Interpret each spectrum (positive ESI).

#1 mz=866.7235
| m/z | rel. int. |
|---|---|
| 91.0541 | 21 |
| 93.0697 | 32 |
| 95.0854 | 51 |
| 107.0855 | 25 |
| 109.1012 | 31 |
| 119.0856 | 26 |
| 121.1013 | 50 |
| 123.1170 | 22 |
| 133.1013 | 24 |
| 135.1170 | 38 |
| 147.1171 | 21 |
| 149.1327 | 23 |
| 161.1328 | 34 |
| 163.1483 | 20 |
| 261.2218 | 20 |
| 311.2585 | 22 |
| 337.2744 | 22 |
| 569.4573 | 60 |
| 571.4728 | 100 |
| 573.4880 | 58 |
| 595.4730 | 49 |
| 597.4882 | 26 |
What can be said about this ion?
Lipid: TG 52:7 (C55H92O6, [M+NH4]+). Elutes at 26.1 min.
Assigned peaks: 597.4882 = C39H65O4+ | 595.4730 = C39H63O4+ | 573.4880 = C37H65O4+ | 571.4728 = C37H63O4+ | 569.4573 = C37H61O4+ | 337.2744 = C21H37O3+ | 311.2585 = C19H35O3+ | 261.2218 = C18H29O+ | 163.1483 = C12H19+ | 161.1328 = C12H17+ | 149.1327 = C11H17+ | 147.1171 = C11H15+ | 135.1170 = C10H15+ | 133.1013 = C10H13+ | 123.1170 = C9H15+ | 121.1013 = C9H13+ | 119.0856 = C9H11+ | 109.1012 = C8H13+ | 107.0855 = C8H11+ | 95.0854 = C7H11+ | 93.0697 = C7H9+ | 91.0541 = C7H7+

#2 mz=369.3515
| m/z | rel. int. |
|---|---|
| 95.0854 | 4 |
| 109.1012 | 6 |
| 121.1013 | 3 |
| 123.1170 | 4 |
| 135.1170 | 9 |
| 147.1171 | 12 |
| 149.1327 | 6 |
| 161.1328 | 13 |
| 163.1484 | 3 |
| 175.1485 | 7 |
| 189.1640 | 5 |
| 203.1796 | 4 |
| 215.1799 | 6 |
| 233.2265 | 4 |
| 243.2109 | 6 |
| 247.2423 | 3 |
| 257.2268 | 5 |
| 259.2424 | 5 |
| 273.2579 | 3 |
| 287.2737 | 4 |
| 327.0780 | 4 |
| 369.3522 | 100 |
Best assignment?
The ion is C27H45+. Likely class: Steroids and steroid derivatives. (p = 1.00). Elutes at 26.1 min.
Assigned peaks: 369.3522 = precursor | 287.2737 = C21H35+ loss of C6H10 | 273.2579 = C20H33+ loss of C7H12 | 259.2424 = C19H31+ | 257.2268 = C19H29+ | 247.2423 = C18H31+ | 243.2109 = C18H27+ | 233.2265 = C17H29+ | 215.1799 = C16H23+ | 203.1796 = C15H23+ | 189.1640 = C14H21+ | 175.1485 = C13H19+ | 163.1484 = C12H19+ | 161.1328 = C12H17+ | 149.1327 = C11H17+ | 147.1171 = C11H15+ | 135.1170 = C10H15+ | 123.1170 = C9H15+ | 121.1013 = C9H13+ | 109.1012 = C8H13+ | 95.0854 = C7H11+

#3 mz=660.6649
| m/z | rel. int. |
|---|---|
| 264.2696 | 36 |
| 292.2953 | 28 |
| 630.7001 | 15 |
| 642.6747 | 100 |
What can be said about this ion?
Fragments are those of a ceramide. Mass fits Cer 18:1;O2/26:0, C44H87NO3, as [M+H-H2O]+. Elutes at 26.1 min.
Assigned peaks: 264.2696 = C18H34N+

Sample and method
MS platform: LTQ Velos ETD
Sample metadata: method: LC-MS/MS lipidomics, positive mode; run type: pooled QC
Dataset: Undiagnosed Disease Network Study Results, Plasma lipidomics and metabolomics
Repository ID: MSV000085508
